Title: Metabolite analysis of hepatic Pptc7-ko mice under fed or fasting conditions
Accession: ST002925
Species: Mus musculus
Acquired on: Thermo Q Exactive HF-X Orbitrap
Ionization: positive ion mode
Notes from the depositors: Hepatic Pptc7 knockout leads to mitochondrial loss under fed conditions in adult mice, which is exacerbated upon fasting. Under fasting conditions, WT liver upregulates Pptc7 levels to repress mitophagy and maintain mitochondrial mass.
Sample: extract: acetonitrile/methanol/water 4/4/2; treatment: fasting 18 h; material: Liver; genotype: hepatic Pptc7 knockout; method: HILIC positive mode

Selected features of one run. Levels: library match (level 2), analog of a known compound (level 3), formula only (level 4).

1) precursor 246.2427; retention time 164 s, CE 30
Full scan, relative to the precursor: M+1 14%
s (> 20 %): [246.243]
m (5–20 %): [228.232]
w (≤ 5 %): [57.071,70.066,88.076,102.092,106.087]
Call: The ion is C14H32NO2+.
Peak formulas, by exact mass: 57.071 = C4H9+ | 228.232 = C14H30NO+ | 246.243 = precursor

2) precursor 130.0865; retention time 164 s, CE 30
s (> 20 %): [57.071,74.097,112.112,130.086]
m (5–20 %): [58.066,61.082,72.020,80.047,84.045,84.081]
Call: C6H12NO2+; most likely C6H11NO2 as [M+H]+. No structure assigned.
Possible structures for C6H11NO2 [M+H]+ (probability): Pipecolic acid, O=C(O)C1CCCCN1 18% | N-(2-methylpropyl)-2-oxoacetamide, CC(C)CNC(=O)C=O 4% | not listed 78%
Peak formulas, by exact mass: 57.071 = C4H9+ | 58.066 = C3H8N+ | 74.097 = C4H12N+ | 84.045 = C4H6NO+ | 84.081 = C5H10N+ | 130.086 = precursor

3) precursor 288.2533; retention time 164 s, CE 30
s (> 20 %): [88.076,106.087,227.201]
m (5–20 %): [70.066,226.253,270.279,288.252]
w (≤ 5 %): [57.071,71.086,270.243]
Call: Level 2: Lauryl diethanolamide | C16H33NO3 | [M+H]+ | C(CCCCCCCCCC)C(=O)N(CCO)CCO Branching and double-bond position are not determined by this spectrum.
Peak formulas, by exact mass: 57.071 = C4H9+ | 70.066 = C4H8N+ | 71.086 = C5H11+ | 88.076 = C4H10NO+ | 106.087 = C4H12NO2+ | 227.201 = C14H27O2+ | 270.243 = C16H32NO2+ | 288.252 = precursor

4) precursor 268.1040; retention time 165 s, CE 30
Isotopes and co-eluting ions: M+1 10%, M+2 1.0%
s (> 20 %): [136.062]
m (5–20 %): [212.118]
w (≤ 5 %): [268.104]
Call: The ion is C10H14N5O4+.
Possible structures for C10H13N5O4 [M+H]+ (probability): 2-(hydroxymethyl)-5-(2-imino-1H-purin-9-yl)oxolane-3,4-diol, N=c1nc2c(c[nH]1)ncn2C1OC(CO)C(O)C1O 12% | Adenosine, Nc1ncnc2c1ncn2C1OC(CO)C(O)C1O 10% | 2-(6-aminopurin-9-yl)-5-methoxyoxolane-3,4-diol, COC1OC(n2cnc3c(N)ncnc32)C(O)C1O 5% | 2-(hydroxymethyl)-5-(6-imino-7H-purin-1-yl)oxolane-3,4-diol, N=c1c2[nH]cnc2ncn1C1OC(CO)C(O)C1O 4% | 2-(hydroxymethyl)-5-(6-imino-7H-purin-3-yl)oxolane-3,4-diol, N=c1ncn(C2OC(CO)C(O)C2O)c2nc[nH]c12 3% | not listed 66%
Peak formulas, by exact mass: 136.062 = C5H6N5+ | 268.104 = precursor

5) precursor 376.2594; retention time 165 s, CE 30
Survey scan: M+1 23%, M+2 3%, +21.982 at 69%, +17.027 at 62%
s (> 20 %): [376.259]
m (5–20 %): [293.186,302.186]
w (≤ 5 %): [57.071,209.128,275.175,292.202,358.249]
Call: The ion is C21H34N3O3+.
Peak formulas, by exact mass: 57.071 = C4H9+ | 209.128 = C11H17N2O2+ | 275.175 = C16H23N2O2+ | 292.202 = C16H26N3O2+ | 293.186 = C16H25N2O3+ | 302.186 = C17H24N3O2+ | 358.249 = C21H32N3O2+ | 376.259 = precursor
